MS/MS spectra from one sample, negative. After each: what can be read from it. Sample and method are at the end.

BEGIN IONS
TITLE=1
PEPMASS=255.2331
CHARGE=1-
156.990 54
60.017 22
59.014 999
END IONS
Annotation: Likely formula C16H32O2 ([M-H]-, ion C16H31O2-). tR 433 s. CE 35.
Fragment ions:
- 59.014: C2H3O2- (C14H28 lost)
Ranked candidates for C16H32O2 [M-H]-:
- Palmitic acid, CCCCCCCCCCCCCCCC(=O)O 0.30
- Tetradecyl acetate, CCCCCCCCCCCCCCOC(C)=O 0.07
- none of these 0.63

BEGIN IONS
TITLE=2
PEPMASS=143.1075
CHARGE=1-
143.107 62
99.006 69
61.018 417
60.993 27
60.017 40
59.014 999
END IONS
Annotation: Likely formula C8H16O2 ([M-H]-, ion C8H15O2-). tR 438 s. CE 35.
Fragment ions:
- 59.014: C2H3O2- (C6H12 lost)
- 143.107: C8H15O2- (precursor)
Ranked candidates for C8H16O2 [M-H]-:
- Hexyl acetate, CCCCCCOC(C)=O 0.26
- none of these 0.74

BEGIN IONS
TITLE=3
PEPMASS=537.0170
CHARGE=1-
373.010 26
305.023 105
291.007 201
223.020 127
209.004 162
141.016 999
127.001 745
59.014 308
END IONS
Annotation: Not annotated. tR 441 s. CE 35.

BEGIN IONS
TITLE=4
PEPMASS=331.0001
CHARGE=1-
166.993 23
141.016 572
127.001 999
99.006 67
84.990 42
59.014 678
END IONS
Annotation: No annotation. tR 442 s. CE 35.

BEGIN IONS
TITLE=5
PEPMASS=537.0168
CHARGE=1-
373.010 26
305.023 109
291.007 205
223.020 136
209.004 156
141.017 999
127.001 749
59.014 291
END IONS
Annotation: Unassigned. tR 445 s. CE 35.

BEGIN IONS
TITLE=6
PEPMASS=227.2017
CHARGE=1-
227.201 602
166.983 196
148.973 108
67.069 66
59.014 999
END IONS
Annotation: Likely formula C14H28O2 ([M-H]-, ion C14H27O2-). tR 456 s. CE 35.
Fragment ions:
- 59.014: C2H3O2- (C12H24 lost)
- 227.201: C14H27O2- (precursor)
Ranked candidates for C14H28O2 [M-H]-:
- Dodecyl acetate, CCCCCCCCCCCCOC(C)=O 0.11
- Myristic acid, CCCCCCCCCCCCCC(=O)O 0.10
- none of these 0.79

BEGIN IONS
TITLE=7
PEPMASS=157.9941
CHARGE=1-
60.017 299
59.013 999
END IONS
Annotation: Unassigned. tR 456 s. CE 35.

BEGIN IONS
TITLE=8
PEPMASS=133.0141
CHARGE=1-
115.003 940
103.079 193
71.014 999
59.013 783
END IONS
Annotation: Ion formula C4H5O5-; adduct and structure open. tR 457 s. CE 35.
Fragment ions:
- 59.013: C2H3O2- (C2H2O3 lost)
- 71.014: C3H3O2- (CH2O3 lost)
- 115.003: C4H3O4- (H2O lost)

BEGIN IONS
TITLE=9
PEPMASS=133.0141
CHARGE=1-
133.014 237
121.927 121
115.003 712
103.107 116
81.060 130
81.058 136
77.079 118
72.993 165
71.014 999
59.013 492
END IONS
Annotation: Ion formula C4H5O5-; adduct and structure open. tR 463 s. CE 35.
Fragment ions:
- 59.013: C2H3O2- (C2H2O3 lost)
- 71.014: C3H3O2- (CH2O3 lost)
- 72.993: C2HO3- (C2H4O2 lost)
- 115.003: C4H3O4- (H2O lost)
- 133.014: C4H5O5- (precursor)

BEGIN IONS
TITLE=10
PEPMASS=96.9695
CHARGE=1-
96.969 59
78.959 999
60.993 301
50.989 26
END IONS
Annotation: Ion formula H2O4P-; adduct and structure open. Possibly formed in the source. tR 466 s. CE 35.
Fragment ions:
- 78.959: O3P- (H2O lost)
- 96.969: H2O4P- (precursor)

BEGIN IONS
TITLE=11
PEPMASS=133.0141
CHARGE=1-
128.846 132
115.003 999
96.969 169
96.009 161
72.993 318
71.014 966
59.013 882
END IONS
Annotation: Ion formula C4H5O5-; adduct and structure open. tR 468 s. CE 35.
Fragment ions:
- 59.013: C2H3O2- (C2H2O3 lost)
- 71.014: C3H3O2- (CH2O3 lost)
- 72.993: C2HO3- (C2H4O2 lost)
- 115.003: C4H3O4- (H2O lost)

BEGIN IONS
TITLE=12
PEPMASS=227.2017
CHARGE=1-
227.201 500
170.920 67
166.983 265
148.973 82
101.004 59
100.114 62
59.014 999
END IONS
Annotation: Likely formula C14H28O2 ([M-H]-, ion C14H27O2-). Likely class: Fatty Acyls. tR 475 s. CE 35.
Fragment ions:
- 59.014: C2H3O2- (C12H24 lost)
- 227.201: C14H27O2- (precursor)
Ranked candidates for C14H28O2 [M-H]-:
- Dodecyl acetate, CCCCCCCCCCCCOC(C)=O 0.11
- Myristic acid, CCCCCCCCCCCCCC(=O)O 0.10
- none of these 0.79

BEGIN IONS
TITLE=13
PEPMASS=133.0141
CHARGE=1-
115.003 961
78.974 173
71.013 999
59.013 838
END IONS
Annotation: Ion formula C4H5O5-; adduct and structure open. tR 479 s. CE 35.
Fragment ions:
- 59.013: C2H3O2- (C2H2O3 lost)
- 71.013: C3H3O2- (CH2O3 lost)
- 115.003: C4H3O4- (H2O lost)

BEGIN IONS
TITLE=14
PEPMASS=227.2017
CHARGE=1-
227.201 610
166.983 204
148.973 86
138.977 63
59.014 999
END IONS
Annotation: Likely formula C14H28O2 ([M-H]-, ion C14H27O2-). tR 480 s. CE 35.
Fragment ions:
- 59.014: C2H3O2- (C12H24 lost)
- 227.201: C14H27O2- (precursor)
Ranked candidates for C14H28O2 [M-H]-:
- Dodecyl acetate, CCCCCCCCCCCCOC(C)=O 0.11
- Myristic acid, CCCCCCCCCCCCCC(=O)O 0.10
- none of these 0.79

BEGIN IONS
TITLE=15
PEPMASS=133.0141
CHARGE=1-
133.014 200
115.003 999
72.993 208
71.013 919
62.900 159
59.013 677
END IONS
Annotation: Ion formula C4H5O5-; adduct and structure open. tR 484 s. CE 35.
Fragment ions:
- 59.013: C2H3O2- (C2H2O3 lost)
- 71.013: C3H3O2- (CH2O3 lost)
- 72.993: C2HO3- (C2H4O2 lost)
- 115.003: C4H3O4- (H2O lost)
- 133.014: C4H5O5- (precursor)

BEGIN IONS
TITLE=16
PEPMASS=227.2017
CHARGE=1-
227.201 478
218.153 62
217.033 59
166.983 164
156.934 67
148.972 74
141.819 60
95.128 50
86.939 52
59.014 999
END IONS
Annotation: Likely formula C14H28O2 ([M-H]-, ion C14H27O2-). tR 486 s. CE 35.
Fragment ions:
- 59.014: C2H3O2- (C12H24 lost)
- 227.201: C14H27O2- (precursor)
Ranked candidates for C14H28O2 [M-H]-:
- Dodecyl acetate, CCCCCCCCCCCCOC(C)=O 0.11
- Myristic acid, CCCCCCCCCCCCCC(=O)O 0.10
- none of these 0.79

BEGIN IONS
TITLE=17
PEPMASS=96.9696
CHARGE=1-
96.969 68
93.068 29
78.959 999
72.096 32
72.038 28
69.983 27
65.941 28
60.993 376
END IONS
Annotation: Ion formula H2O4P-; adduct and structure open. Possibly formed in the source. tR 487 s. CE 35.
Fragment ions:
- 78.959: O3P- (H2O lost)
- 96.969: H2O4P- (precursor)

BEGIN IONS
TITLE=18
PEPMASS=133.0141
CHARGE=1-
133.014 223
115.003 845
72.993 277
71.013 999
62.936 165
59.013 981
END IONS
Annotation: Ion formula C4H5O5-; adduct and structure open. tR 489 s. CE 35.
Fragment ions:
- 59.013: C2H3O2- (C2H2O3 lost)
- 71.013: C3H3O2- (CH2O3 lost)
- 72.993: C2HO3- (C2H4O2 lost)
- 115.003: C4H3O4- (H2O lost)
- 133.014: C4H5O5- (precursor)

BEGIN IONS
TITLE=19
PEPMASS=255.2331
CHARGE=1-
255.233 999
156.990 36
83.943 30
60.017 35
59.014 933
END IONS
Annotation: Likely formula C16H32O2 ([M-H]-, ion C16H31O2-). tR 490 s. CE 35.
Fragment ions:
- 59.014: C2H3O2- (C14H28 lost)
- 255.233: C16H31O2- (precursor)
Ranked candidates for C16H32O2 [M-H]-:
- Palmitic acid, CCCCCCCCCCCCCCCC(=O)O 0.30
- Tetradecyl acetate, CCCCCCCCCCCCCCOC(C)=O 0.07
- none of these 0.63

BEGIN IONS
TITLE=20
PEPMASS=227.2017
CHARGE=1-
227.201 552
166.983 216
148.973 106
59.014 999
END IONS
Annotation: Likely formula C14H28O2 ([M-H]-, ion C14H27O2-). tR 491 s. CE 35.
Fragment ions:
- 59.014: C2H3O2- (C12H24 lost)
- 227.201: C14H27O2- (precursor)
Ranked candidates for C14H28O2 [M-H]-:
- Dodecyl acetate, CCCCCCCCCCCCOC(C)=O 0.11
- Myristic acid, CCCCCCCCCCCCCC(=O)O 0.10
- none of these 0.79

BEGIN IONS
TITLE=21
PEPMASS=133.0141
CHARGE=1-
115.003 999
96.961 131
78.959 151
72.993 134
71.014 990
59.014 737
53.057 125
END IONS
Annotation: Ion formula C4H5O5-; adduct and structure open. tR 494 s. CE 35.
Fragment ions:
- 59.014: C2H3O2- (C2H2O3 lost)
- 71.014: C3H3O2- (CH2O3 lost)
- 72.993: C2HO3- (C2H4O2 lost)
- 115.003: C4H3O4- (H2O lost)

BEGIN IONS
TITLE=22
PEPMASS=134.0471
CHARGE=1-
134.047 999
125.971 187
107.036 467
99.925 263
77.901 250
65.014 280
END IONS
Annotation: Ion formula C5H4N5-; adduct and structure open. tR 495 s. CE 35.
Fragment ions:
- 65.014: C3HN2- (C2H3N3 lost)
- 107.036: C4H3N4- (HCN lost)
- 134.047: C5H4N5- (precursor)

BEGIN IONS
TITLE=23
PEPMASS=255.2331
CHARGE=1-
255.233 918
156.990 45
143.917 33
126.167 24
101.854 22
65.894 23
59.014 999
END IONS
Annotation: Likely formula C16H32O2 ([M-H]-, ion C16H31O2-). tR 500 s. CE 35.
Fragment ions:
- 59.014: C2H3O2- (C14H28 lost)
- 255.233: C16H31O2- (precursor)
Ranked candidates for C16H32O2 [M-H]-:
- Tetradecyl acetate, CCCCCCCCCCCCCCOC(C)=O 0.13
- tetradecan-2-yl acetate, CCCCCCCCCCCCC(C)OC(C)=O 0.03
- none of these 0.84

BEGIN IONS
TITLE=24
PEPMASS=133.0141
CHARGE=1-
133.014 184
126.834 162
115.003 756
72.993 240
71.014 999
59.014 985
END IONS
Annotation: Ion formula C4H5O5-; adduct and structure open. tR 500 s. CE 35.
Fragment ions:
- 59.014: C2H3O2- (C2H2O3 lost)
- 71.014: C3H3O2- (CH2O3 lost)
- 72.993: C2HO3- (C2H4O2 lost)
- 115.003: C4H3O4- (H2O lost)
- 133.014: C4H5O5- (precursor)

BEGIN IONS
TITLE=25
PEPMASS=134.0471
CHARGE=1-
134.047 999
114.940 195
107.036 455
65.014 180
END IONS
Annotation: Ion formula C5H4N5-; adduct and structure open. tR 500 s. CE 35.
Fragment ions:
- 65.014: C3HN2- (C2H3N3 lost)
- 107.036: C4H3N4- (HCN lost)
- 134.047: C5H4N5- (precursor)

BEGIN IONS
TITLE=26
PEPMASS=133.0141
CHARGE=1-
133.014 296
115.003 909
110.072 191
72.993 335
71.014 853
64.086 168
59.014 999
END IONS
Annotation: Ion formula C4H5O5-; adduct and structure open. tR 510 s. CE 35.
Fragment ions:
- 59.014: C2H3O2- (C2H2O3 lost)
- 71.014: C3H3O2- (CH2O3 lost)
- 72.993: C2HO3- (C2H4O2 lost)
- 115.003: C4H3O4- (H2O lost)
- 133.014: C4H5O5- (precursor)

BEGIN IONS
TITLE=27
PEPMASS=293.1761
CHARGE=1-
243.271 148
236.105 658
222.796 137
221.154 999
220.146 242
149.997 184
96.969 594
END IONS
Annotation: Ion formula C17H25O4-; adduct and structure open. tR 513 s. CE 35.
Fragment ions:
- 220.146: C14H20O2-•
- 221.154: C14H21O2- (C3H4O2 lost)
- 236.105: C13H16O4-•

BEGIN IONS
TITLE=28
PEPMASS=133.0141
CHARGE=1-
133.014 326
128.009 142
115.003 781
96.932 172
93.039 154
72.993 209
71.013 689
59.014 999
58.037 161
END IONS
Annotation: Ion formula C4H5O5-; adduct and structure open. tR 516 s. CE 35.
Fragment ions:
- 59.014: C2H3O2- (C2H2O3 lost)
- 71.013: C3H3O2- (CH2O3 lost)
- 72.993: C2HO3- (C2H4O2 lost)
- 115.003: C4H3O4- (H2O lost)
- 133.014: C4H5O5- (precursor)

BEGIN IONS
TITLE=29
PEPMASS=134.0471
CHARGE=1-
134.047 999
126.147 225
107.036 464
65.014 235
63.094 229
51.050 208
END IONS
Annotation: Ion formula C5H4N5-; adduct and structure open. tR 516 s. CE 35.
Fragment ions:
- 65.014: C3HN2- (C2H3N3 lost)
- 107.036: C4H3N4- (HCN lost)
- 134.047: C5H4N5- (precursor)

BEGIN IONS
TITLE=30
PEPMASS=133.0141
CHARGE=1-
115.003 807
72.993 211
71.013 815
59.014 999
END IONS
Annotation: Ion formula C4H5O5-; adduct and structure open. tR 521 s. CE 35.
Fragment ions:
- 59.014: C2H3O2- (C2H2O3 lost)
- 71.013: C3H3O2- (CH2O3 lost)
- 72.993: C2HO3- (C2H4O2 lost)
- 115.003: C4H3O4- (H2O lost)

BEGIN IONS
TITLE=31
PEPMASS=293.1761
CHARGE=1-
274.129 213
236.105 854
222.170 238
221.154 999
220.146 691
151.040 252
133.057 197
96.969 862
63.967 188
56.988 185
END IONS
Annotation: Ion formula C17H25O4-; adduct and structure open. tR 522 s. CE 35.
Fragment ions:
- 151.040: C8H7O3- (C9H18O lost)
- 220.146: C14H20O2-•
- 221.154: C14H21O2- (C3H4O2 lost)
- 236.105: C13H16O4-•

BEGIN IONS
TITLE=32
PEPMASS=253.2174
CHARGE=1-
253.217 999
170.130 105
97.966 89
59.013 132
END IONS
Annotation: Ion formula C16H29O2-; adduct and structure open. tR 525 s. CE 35.
Fragment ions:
- 59.013: C2H3O2- (C14H26 lost)
- 253.217: C16H29O2- (precursor)
Ranked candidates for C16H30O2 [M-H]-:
- 11Z-Tetradecenyl acetate, CCC=CCCCCCCCCCCOC(C)=O 0.25
- none of these 0.75

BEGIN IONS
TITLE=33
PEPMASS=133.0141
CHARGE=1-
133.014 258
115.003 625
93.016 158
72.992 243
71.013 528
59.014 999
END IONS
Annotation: Ion formula C4H5O5-; adduct and structure open. tR 527 s. CE 35.
Fragment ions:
- 59.014: C2H3O2- (C2H2O3 lost)
- 71.013: C3H3O2- (CH2O3 lost)
- 72.992: C2HO3- (C2H4O2 lost)
- 115.003: C4H3O4- (H2O lost)
- 133.014: C4H5O5- (precursor)

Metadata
Source: Vibrio cholerae
Mass spectrometer: Thermo Fusion Orbitrap
Sample: material: bacterial cells; genotype: wild type; method: hilic neg; strain: N16961 background; sample source: Bacterial origin
Project: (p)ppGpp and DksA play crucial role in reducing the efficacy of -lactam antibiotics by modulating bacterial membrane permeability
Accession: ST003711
